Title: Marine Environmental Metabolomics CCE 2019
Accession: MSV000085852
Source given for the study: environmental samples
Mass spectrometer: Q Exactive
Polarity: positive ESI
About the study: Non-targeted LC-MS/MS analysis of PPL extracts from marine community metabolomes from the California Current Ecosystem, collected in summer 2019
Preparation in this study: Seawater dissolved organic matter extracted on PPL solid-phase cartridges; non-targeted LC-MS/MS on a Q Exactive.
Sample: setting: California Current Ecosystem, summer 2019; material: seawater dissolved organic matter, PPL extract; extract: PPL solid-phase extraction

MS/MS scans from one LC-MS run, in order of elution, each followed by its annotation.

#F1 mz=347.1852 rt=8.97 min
msms = {95.086: (18, "C7H11+"), 105.070: (18, "C8H9+"), 107.086: (22, "C8H11+"), 135.081: (18, "C9H11O+"), 157.101: (26, "C12H13+"), 159.117: (21, "C12H15+"), 171.117: (22, "C13H15+"), 173.096: 18, 199.112: (25, "C14H15O+"), 213.127: (23, "C15H17O+"), 227.106: (18, "C15H15O2+"), 227.142: 21, 241.159: (28, "C17H21O+"), 255.137: 20, 269.153: 24, 283.170: (31, "C19H23O2+ loss of CH2O2 + H2O"), 287.164: (31, "C18H23O3+ loss of C2H4O2"), 301.180: (33, "C19H25O3+ loss of CH2O2"), 311.164: (21, "C20H23O3+ loss of 2 H2O"), 315.159: (23, "C19H23O4+ loss of CH4O"), 329.175: (59, "C20H25O4+ loss of H2O"), 347.185: (100, "C20H27O5+ (precursor)")}
Best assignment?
Ion formula C20H27O5+; adduct and structure open.

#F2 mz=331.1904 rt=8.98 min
msms = {107.086: (24, "C8H11+"), 119.086: (21, "C9H11+"), 133.101: (21, "C10H13+"), 145.101: (19, "C11H13+"), 157.101: (19, "C12H13+"), 159.117: (16, "C12H15+"), 183.117: (20, "C14H15+"), 187.112: (16, "C13H15O+"), 211.113: (20, "C15H15O+"), 225.128: (24, "C16H17O+"), 225.163: 24, 229.123: (20, "C15H17O2+"), 243.138: (17, "C16H19O2+ loss of C4H8O2"), 253.159: (20, "C18H21O+ loss of C2H6O3"), 267.175: (19, "C19H23O+ loss of CH2O2 + H2O"), 271.132: 19, 271.171: (20, "C18H23O2+ loss of C2H4O2"), 285.185: (37, "C19H25O2+ loss of CH2O2"), 295.169: (17, "C20H23O2+ loss of 2 H2O"), 313.144: 20, 313.180: (47, "C20H25O3+ loss of H2O"), 331.191: (100, "C20H27O4+ (precursor)")}
Best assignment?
Ion formula C20H27O4+; adduct and structure open.

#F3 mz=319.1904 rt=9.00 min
msms = {107.086: (34, "C8H11+"), 119.086: (32, "C9H11+"), 135.081: (31, "C9H11O+"), 145.101: (35, "C11H13+"), 157.101: (33, "C12H13+"), 171.117: (52, "C13H15+"), 185.133: (28, "C14H17+"), 196.105: 34, 199.112: (45, "C14H15O+"), 213.128: (31, "C15H17O+"), 227.144: (28, "C16H19O+ loss of C3H8O3"), 238.116: 40, 241.123: (30, "C16H17O2+ loss of C3H10O2"), 241.159: (29, "C17H21O+ loss of C2H6O3"), 259.132: 38, 259.169: 38, 270.141: 60, 273.185: (53, "C18H25O2+ loss of CH2O2"), 283.169: (27, "C19H23O2+ loss of 2 H2O"), 301.144: 31, 301.180: (62, "C19H25O3+ loss of H2O"), 319.191: (100, "C19H27O4+ (precursor)")}
Best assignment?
Ion formula C19H27O4+; adduct and structure open.

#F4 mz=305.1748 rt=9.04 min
msms = {105.070: (23, "C8H9+"), 107.086: (22, "C8H11+"), 109.065: (22, "C7H9O+"), 145.101: (23, "C11H13+"), 157.101: (27, "C12H13+"), 159.117: (34, "C12H15+"), 171.117: (30, "C13H15+"), 173.096: 23, 179.070: (50, "C10H11O3+"), 185.096: (22, "C13H13O+"), 185.132: (23, "C14H17+"), 187.112: (23, "C13H15O+"), 199.112: (23, "C14H15O+"), 199.148: (25, "C15H19+"), 227.143: (22, "C16H19O+ loss of C2H6O3"), 241.159: (23, "C17H21O+ loss of CH2O2 + H2O"), 245.116: 32, 245.154: (34, "C16H21O2+ loss of C2H4O2"), 259.170: (70, "C17H23O2+ loss of CH2O2"), 273.112: 30, 287.165: (70, "C18H23O3+ loss of H2O"), 305.175: (100, "C18H25O4+ (precursor)")}
What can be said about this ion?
Ion formula C18H25O4+; adduct and structure open.

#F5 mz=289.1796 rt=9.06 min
msms = {95.086: (15, "C7H11+"), 119.086: (14, "C9H11+"), 121.101: (16, "C9H13+"), 145.101: (19, "C11H13+"), 157.101: (17, "C12H13+"), 159.117: (15, "C12H15+"), 161.096: (16, "C11H13O+"), 171.117: (14, "C13H15+"), 173.096: 20, 183.117: (17, "C14H15+"), 185.133: (16, "C14H17+"), 187.112: (18, "C13H15O+"), 189.127: (17, "C13H17O+"), 211.112: (18, "C15H15O+ loss of C3H10O2"), 211.147: 15, 229.122: 24, 229.159: (24, "C16H21O+ loss of C2H4O2"), 243.138: (23, "C16H19O2+ loss of C2H6O"), 243.174: (24, "C17H23O+ loss of CH2O2"), 271.133: 19, 271.169: (75, "C18H23O2+ loss of H2O"), 289.180: (100, "C18H25O3+ (precursor)")}
What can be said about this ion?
Ion formula C18H25O3+; adduct and structure open.

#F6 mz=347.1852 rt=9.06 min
msms = {107.086: (24, "C8H11+"), 119.086: (25, "C9H11+"), 135.081: (22, "C9H11O+"), 145.101: (23, "C11H13+"), 157.101: (23, "C12H13+"), 159.117: (23, "C12H15+"), 171.116: (23, "C13H15+"), 183.117: (22, "C14H15+"), 199.111: 24, 213.127: 25, 227.106: 29, 227.143: 27, 241.159: (23, "C17H21O+"), 269.154: (34, "C18H21O2+ loss of C2H6O3"), 283.169: 40, 287.164: (42, "C18H23O3+ loss of C2H4O2"), 301.180: (44, "C19H25O3+ loss of CH2O2"), 311.164: 26, 315.160: (29, "C19H23O4+ loss of CH4O"), 327.092: 33, 329.175: (68, "C20H25O4+ loss of H2O"), 347.185: (100, "C20H27O5+ (precursor)")}
Best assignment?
Ion formula C20H27O5+; adduct and structure open.

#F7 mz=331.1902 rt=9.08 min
msms = {95.086: (19, "C7H11+"), 105.070: (16, "C8H9+"), 107.086: (22, "C8H11+"), 119.086: (21, "C9H11+"), 121.101: (15, "C9H13+"), 145.101: (16, "C11H13+"), 157.101: (16, "C12H13+"), 159.117: (20, "C12H15+"), 171.117: (28, "C13H15+"), 183.117: (17, "C14H15+"), 185.133: (15, "C14H17+"), 191.010: 26, 197.132: (17, "C15H17+"), 211.113: (15, "C15H15O+"), 211.148: (15, "C16H19+"), 225.127: (18, "C16H17O+"), 253.160: (18, "C18H21O+ loss of C2H6O3"), 271.169: 17, 285.185: (47, "C19H25O2+ loss of CH2O2"), 313.144: 14, 313.180: (45, "C20H25O3+ loss of H2O"), 331.190: (100, "C20H27O4+ (precursor)")}
What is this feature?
Ion formula C20H27O4+; adduct and structure open.

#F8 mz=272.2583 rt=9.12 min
msms = {95.086: 3, 104.071: (13, "C4H10NO2+"), 181.086: 4, 195.139: 3, 199.096: 5, 212.238: 3, 213.185: (100, "C13H25O2+ loss of C3H9N"), 254.247: 3, 272.259: (89, "C16H34NO2+ (precursor)")}
Annotation?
Ion formula C16H34NO2+; adduct and structure open.

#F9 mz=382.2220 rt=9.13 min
msms = {173.133: (25, "C13H17+"), 185.132: (21, "C14H17+"), 187.148: (67, "C14H19+"), 201.127: 13, 215.180: (17, "C16H23+"), 225.164: (24, "C17H21+"), 227.179: (20, "C17H23+"), 241.159: (15, "C17H21O+"), 243.174: (100, "C17H23O+"), 259.170: (23, "C17H23O2+"), 261.184: 13, 273.186: (12, "C18H25O2+"), 275.201: (21, "C18H27O2+"), 287.164: 28, 289.179: 12, 301.181: (10, "C19H25O3+ loss of CH7NO3"), 305.175: (18, "C18H25O4+ loss of C2H7NO2"), 315.159: 28, 319.191: (20, "C19H27O4+ loss of CH5NO2"), 333.169: 62, 347.185: 21, 365.197: (24, "C20H29O6+ loss of NH3")}
Identity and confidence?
C20H32NO6+; most likely C20H28O6 as [M+NH4]+. No structure assigned.

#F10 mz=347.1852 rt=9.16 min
msms = {107.086: (22, "C8H11+"), 109.065: (18, "C7H9O+"), 109.102: (15, "C8H13+"), 119.086: (18, "C9H11+"), 133.101: (15, "C10H13+"), 145.101: (17, "C11H13+"), 157.101: (27, "C12H13+"), 159.117: (20, "C12H15+"), 171.117: (18, "C13H15+"), 183.116: 15, 199.112: (18, "C14H15O+"), 227.107: (17, "C15H15O2+"), 241.123: (19, "C16H17O2+"), 241.159: (18, "C17H21O+"), 269.154: (25, "C18H21O2+ loss of C2H6O3"), 283.169: (28, "C19H23O2+ loss of CH2O2 + H2O"), 287.164: (30, "C18H23O3+ loss of C2H4O2"), 301.180: (34, "C19H25O3+ loss of CH2O2"), 311.164: (23, "C20H23O3+ loss of 2 H2O"), 315.159: (31, "C19H23O4+ loss of CH4O"), 329.175: (40, "C20H25O4+ loss of H2O"), 347.185: (100, "C20H27O5+ (precursor)")}
What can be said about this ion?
Ion formula C20H27O5+; adduct and structure open.

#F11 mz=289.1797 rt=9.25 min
msms = {107.086: (17, "C8H11+"), 119.086: (19, "C9H11+"), 133.101: (18, "C10H13+"), 145.101: (20, "C11H13+"), 147.117: (17, "C11H15+"), 159.117: (23, "C12H15+"), 161.096: (20, "C11H13O+"), 171.116: (24, "C13H15+"), 173.096: 18, 173.132: (24, "C13H17+"), 183.117: (20, "C14H15+"), 185.132: (21, "C14H17+"), 187.112: (23, "C13H15O+"), 211.112: (17, "C15H15O+ loss of C3H10O2"), 215.106: 23, 229.122: 28, 229.158: 20, 243.138: (18, "C16H19O2+ loss of C2H6O"), 243.174: (33, "C17H23O+ loss of CH2O2"), 271.134: 28, 271.170: (62, "C18H23O2+ loss of H2O"), 289.180: (100, "C18H25O3+ (precursor)")}
What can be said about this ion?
Ion formula C18H25O3+; adduct and structure open.

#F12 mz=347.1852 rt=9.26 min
msms = {91.055: (26, "C7H7+"), 95.086: (33, "C7H11+"), 107.086: (29, "C8H11+"), 119.086: (25, "C9H11+"), 121.102: (26, "C9H13+"), 157.101: (32, "C12H13+"), 171.117: (33, "C13H15+"), 173.096: 25, 173.132: (24, "C13H17+"), 199.113: (26, "C14H15O+"), 199.148: (24, "C15H19+"), 227.107: (24, "C15H15O2+"), 241.123: (27, "C16H17O2+"), 255.137: 24, 269.154: (39, "C18H21O2+ loss of C2H6O3"), 283.169: (30, "C19H23O2+ loss of CH2O2 + H2O"), 287.165: (40, "C18H23O3+ loss of C2H4O2"), 301.180: (34, "C19H25O3+ loss of CH2O2"), 315.159: (27, "C19H23O4+ loss of CH4O"), 329.175: (73, "C20H25O4+ loss of H2O"), 329.212: 27, 347.185: (100, "C20H27O5+ (precursor)")}
Annotation?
Ion formula C20H27O5+; adduct and structure open.

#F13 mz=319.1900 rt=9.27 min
msms = {93.070: (25, "C7H9+"), 107.086: (27, "C8H11+"), 109.102: (29, "C8H13+"), 113.060: (41, "C6H9O2+"), 119.086: (27, "C9H11+"), 145.101: (38, "C11H13+"), 157.101: (32, "C12H13+"), 159.117: (34, "C12H15+"), 171.117: (44, "C13H15+"), 173.096: 32, 173.132: (35, "C13H17+"), 199.112: (39, "C14H15O+"), 201.127: (44, "C14H17O+"), 213.127: (31, "C15H17O+"), 241.122: 28, 255.175: (26, "C18H23O+ loss of CH2O2 + H2O"), 259.132: 32, 273.185: (96, "C18H25O2+ loss of CH2O2"), 283.169: (28, "C19H23O2+ loss of 2 H2O"), 287.127: 28, 301.180: (83, "C19H25O3+ loss of H2O"), 319.190: (100, "C19H27O4+ (precursor)")}
Identity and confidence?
Ion formula C19H27O4+; adduct and structure open.

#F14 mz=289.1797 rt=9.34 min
msms = {107.085: (13, "C8H11+"), 119.086: (15, "C9H11+"), 145.101: (17, "C11H13+"), 159.117: (15, "C12H15+"), 161.096: (13, "C11H13O+"), 169.101: (13, "C13H13+"), 171.116: 14, 173.096: 17, 173.132: (14, "C13H17+"), 183.117: (15, "C14H15+"), 185.133: (18, "C14H17+"), 187.112: (32, "C13H15O+"), 201.127: (15, "C14H17O+ loss of C4H8O2"), 201.163: 14, 211.112: (14, "C15H15O+ loss of C3H10O2"), 215.107: (21, "C14H15O2+ loss of C4H10O"), 225.163: 21, 229.122: 27, 229.158: 20, 243.174: (87, "C17H23O+ loss of CH2O2"), 271.169: (47, "C18H23O2+ loss of H2O"), 289.180: (100, "C18H25O3+ (precursor)")}
Annotation?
Ion formula C18H25O3+; adduct and structure open.

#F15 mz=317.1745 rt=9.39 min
msms = {81.071: (19, "C6H9+"), 95.086: (26, "C7H11+"), 107.086: (28, "C8H11+"), 109.101: (23, "C8H13+"), 119.086: (25, "C9H11+"), 121.101: (22, "C9H13+"), 133.101: (25, "C10H13+"), 145.101: (22, "C11H13+"), 157.101: (24, "C12H13+"), 159.117: (25, "C12H15+"), 171.117: (24, "C13H15+"), 197.132: (21, "C15H17+"), 211.148: (19, "C16H19+"), 225.126: 19, 239.143: (21, "C17H19O+ loss of C2H6O3"), 243.138: (27, "C16H19O2+ loss of C3H6O2"), 257.154: (33, "C17H21O2+ loss of C2H4O2"), 271.170: (34, "C18H23O2+ loss of CH2O2"), 285.149: (21, "C18H21O3+ loss of CH4O"), 299.164: (56, "C19H23O3+ loss of H2O"), 299.200: 31, 317.175: (100, "C19H25O4+ (precursor)")}
What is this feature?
Ion formula C19H25O4+; adduct and structure open.

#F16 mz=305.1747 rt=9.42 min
msms = {81.071: (14, "C6H9+"), 105.070: (17, "C8H9+"), 107.086: (15, "C8H11+"), 119.086: (14, "C9H11+"), 133.101: (15, "C10H13+"), 145.101: (15, "C11H13+"), 157.101: (19, "C12H13+"), 159.117: (21, "C12H15+"), 161.096: (17, "C11H13O+"), 171.117: (21, "C13H15+"), 185.133: (16, "C14H17+"), 189.091: (17, "C12H13O2+"), 199.148: (15, "C15H19+"), 203.107: (15, "C13H15O2+"), 227.143: (22, "C16H19O+ loss of C2H6O3"), 231.101: 20, 245.117: (16, "C15H17O3+ loss of C3H8O"), 245.154: (30, "C16H21O2+ loss of C2H4O2"), 259.170: (25, "C17H23O2+ loss of CH2O2"), 287.164: (47, "C18H23O3+ loss of H2O"), 287.201: 20, 305.175: (100, "C18H25O4+ (precursor)")}
Best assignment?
Ion formula C18H25O4+; adduct and structure open.

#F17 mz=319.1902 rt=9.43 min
msms = {95.086: (28, "C7H11+"), 107.086: (36, "C8H11+"), 109.101: (33, "C8H13+"), 145.101: (32, "C11H13+"), 157.101: (41, "C12H13+"), 159.117: (31, "C12H15+"), 171.117: (31, "C13H15+"), 173.132: (27, "C13H17+"), 197.132: (30, "C15H17+"), 199.112: (32, "C14H15O+"), 217.122: (31, "C14H17O2+"), 223.148: (30, "C17H19+ loss of C2H8O4"), 241.122: (50, "C16H17O2+ loss of C3H10O2"), 255.175: (36, "C18H23O+ loss of CH2O2 + H2O"), 259.132: 36, 259.169: 32, 273.185: (54, "C18H25O2+ loss of CH2O2"), 283.169: (29, "C19H23O2+ loss of 2 H2O"), 287.129: 30, 287.165: (37, "C18H23O3+ loss of CH4O"), 301.180: (68, "C19H25O3+ loss of H2O"), 319.190: (100, "C19H27O4+ (precursor)")}
Which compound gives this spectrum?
Ion formula C19H27O4+; adduct and structure open.

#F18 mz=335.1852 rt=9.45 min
msms = {95.086: (49, "C7H11+"), 105.070: (44, "C8H9+"), 107.086: (63, "C8H11+"), 119.086: (49, "C9H11+"), 121.101: (47, "C9H13+"), 133.101: (47, "C10H13+"), 145.101: (50, "C11H13+"), 147.117: (44, "C11H15+"), 157.101: (53, "C12H13+"), 159.117: (61, "C12H15+"), 161.096: (44, "C11H13O+"), 173.096: 48, 187.112: (50, "C13H15O+"), 215.108: (53, "C14H15O2+"), 243.138: (45, "C16H19O2+ loss of C3H8O3"), 257.154: (59, "C17H21O2+ loss of C2H6O3"), 275.164: (54, "C17H23O3+ loss of C2H4O2"), 289.180: (48, "C18H25O3+ loss of CH2O2"), 303.160: (53, "C18H23O4+ loss of CH4O"), 317.175: (62, "C19H25O4+ loss of H2O"), 317.211: 59, 335.185: (100, "C19H27O5+ (precursor)")}
What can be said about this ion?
Ion formula C19H27O5+; adduct and structure open.

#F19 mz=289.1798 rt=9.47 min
msms = {107.086: (16, "C8H11+"), 119.086: (19, "C9H11+"), 133.101: (16, "C10H13+"), 145.101: (27, "C11H13+"), 157.101: (19, "C12H13+"), 159.117: (25, "C12H15+"), 171.117: (33, "C13H15+"), 173.096: 18, 173.133: (20, "C13H17+"), 183.117: (20, "C14H15+"), 185.132: (18, "C14H17+"), 187.112: (24, "C13H15O+"), 189.127: (19, "C13H17O+"), 211.149: (15, "C16H19+ loss of C2H6O3"), 215.106: (19, "C14H15O2+ loss of C4H10O"), 217.122: (20, "C14H17O2+ loss of C4H8O"), 229.122: (32, "C15H17O2+ loss of C3H8O"), 229.158: 25, 243.175: (36, "C17H23O+ loss of CH2O2"), 271.133: 16, 271.170: (62, "C18H23O2+ loss of H2O"), 289.180: (100, "C18H25O3+ (precursor)")}
What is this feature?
Ion formula C18H25O3+; adduct and structure open.

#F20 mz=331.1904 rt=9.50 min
msms = {109.102: (18, "C8H13+"), 119.086: (18, "C9H11+"), 143.085: (17, "C11H11+"), 157.101: (19, "C12H13+"), 171.117: (38, "C13H15+"), 183.117: (21, "C14H15+"), 185.133: (34, "C14H17+"), 195.117: (24, "C15H15+"), 209.133: (25, "C16H17+"), 211.112: (23, "C15H15O+"), 211.147: 17, 229.122: (17, "C15H17O2+"), 229.159: (23, "C16H21O+"), 237.128: (18, "C17H17O+ loss of C3H10O3"), 255.138: (40, "C17H19O2+ loss of C3H8O2"), 271.134: (22, "C17H19O3+ loss of C3H8O"), 271.168: 28, 285.185: (33, "C19H25O2+ loss of CH2O2"), 295.169: 27, 313.180: (56, "C20H25O3+ loss of H2O"), 314.183: 27, 331.190: (100, "C20H27O4+ (precursor)")}
Annotation?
Ion formula C20H27O4+; adduct and structure open.

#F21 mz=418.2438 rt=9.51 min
msms = {81.071: 2, 83.050: (6, "C5H7O+"), 93.070: 2, 95.086: 2, 97.065: 3, 99.045: 3, 101.060: (20, "C5H9O2+"), 107.086: 3, 109.101: 3, 111.044: (46, "C6H7O2+"), 113.060: (5, "C6H9O2+"), 119.086: 2, 129.055: (49, "C6H9O3+"), 147.065: (32, "C6H11O4+"), 183.102: (28, "C10H15O3+"), 201.112: (100, "C10H17O4+"), 255.159: 6, 311.149: 3, 329.160: (13, "C16H25O7+ loss of C4H11NO"), 401.218: (28, "C20H33O8+ loss of NH3")}
Which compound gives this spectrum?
Ion formula C20H36NO8+; adduct and structure open.

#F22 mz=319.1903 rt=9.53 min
msms = {95.086: (34, "C7H11+"), 107.086: (44, "C8H11+"), 109.101: (43, "C8H13+"), 119.086: (36, "C9H11+"), 121.101: (35, "C9H13+"), 133.102: (33, "C10H13+"), 145.101: (43, "C11H13+"), 157.101: (48, "C12H13+"), 159.117: (42, "C12H15+"), 171.117: (48, "C13H15+"), 191.143: (48, "C13H19O+"), 199.112: (41, "C14H15O+"), 199.148: (42, "C15H19+"), 213.128: (37, "C15H17O+"), 217.122: (38, "C14H17O2+"), 255.174: (38, "C18H23O+ loss of CH2O2 + H2O"), 259.168: 34, 273.149: (32, "C17H21O3+ loss of C2H6O"), 273.185: (68, "C18H25O2+ loss of CH2O2"), 283.170: (39, "C19H23O2+ loss of 2 H2O"), 301.180: (92, "C19H25O3+ loss of H2O"), 319.191: (100, "C19H27O4+ (precursor)")}
Which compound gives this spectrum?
Ion formula C19H27O4+; adduct and structure open.

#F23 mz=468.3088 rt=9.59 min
msms = {81.071: 2, 86.097: (12, "C5H12N+"), 95.086: 3, 104.108: (4, "C5H14NO+"), 107.086: 2, 109.065: 3, 109.102: 2, 125.000: (5, "C2H6O4P+"), 133.101: 2, 145.102: 2, 159.117: 2, 183.102: 2, 184.074: (100, "C5H15NO4P+"), 320.137: 3, 341.175: 2, 359.185: 2, 401.195: 2, 419.209: 4, 468.309: (2, "C22H47NO7P+ (precursor)")}
What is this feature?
Fragments are those of a lysophosphatidylcholine. Mass fits LPC 14:0, C22H46NO7P, as [M+H]+.

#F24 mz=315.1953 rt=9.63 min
msms = {81.071: (14, "C6H9+"), 95.086: (20, "C7H11+"), 107.086: (20, "C8H11+"), 109.102: (19, "C8H13+"), 119.086: (14, "C9H11+"), 121.101: (18, "C9H13+"), 157.101: (14, "C12H13+"), 159.117: (16, "C12H15+"), 171.117: (16, "C13H15+"), 195.117: (15, "C15H15+"), 209.133: (19, "C16H17+"), 213.128: (17, "C15H17O+"), 237.164: (16, "C18H21+ loss of C2H6O3"), 241.123: (16, "C16H17O2+ loss of C4H10O"), 251.179: (23, "C19H23+ loss of CH2O2 + H2O"), 255.137: 23, 255.174: (18, "C18H23O+ loss of C2H4O2"), 269.154: (16, "C18H21O2+ loss of C2H6O"), 269.190: (29, "C19H25O+ loss of CH2O2"), 297.149: 21, 297.185: (48, "C20H25O2+ loss of H2O"), 315.196: (100, "C20H27O3+ (precursor)")}
Identity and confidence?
Ion formula C20H27O3+; adduct and structure open.

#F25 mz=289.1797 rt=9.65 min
msms = {95.086: (16, "C7H11+"), 119.086: (23, "C9H11+"), 133.101: (18, "C10H13+"), 145.101: (24, "C11H13+"), 157.101: (19, "C12H13+"), 159.117: (26, "C12H15+"), 161.096: (17, "C11H13O+"), 169.101: (17, "C13H13+"), 171.117: (21, "C13H15+"), 173.096: 25, 173.132: (17, "C13H17+"), 183.117: (19, "C14H15+"), 185.133: (24, "C14H17+"), 187.112: (31, "C13H15O+"), 201.128: (21, "C14H17O+ loss of C4H8O2"), 215.107: (26, "C14H15O2+ loss of C4H10O"), 229.123: (38, "C15H17O2+ loss of C3H8O"), 229.158: 31, 243.174: (41, "C17H23O+ loss of CH2O2"), 257.117: 21, 271.170: (64, "C18H23O2+ loss of H2O"), 289.180: (100, "C18H25O3+ (precursor)")}
Which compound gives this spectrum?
Ion formula C18H25O3+; adduct and structure open.
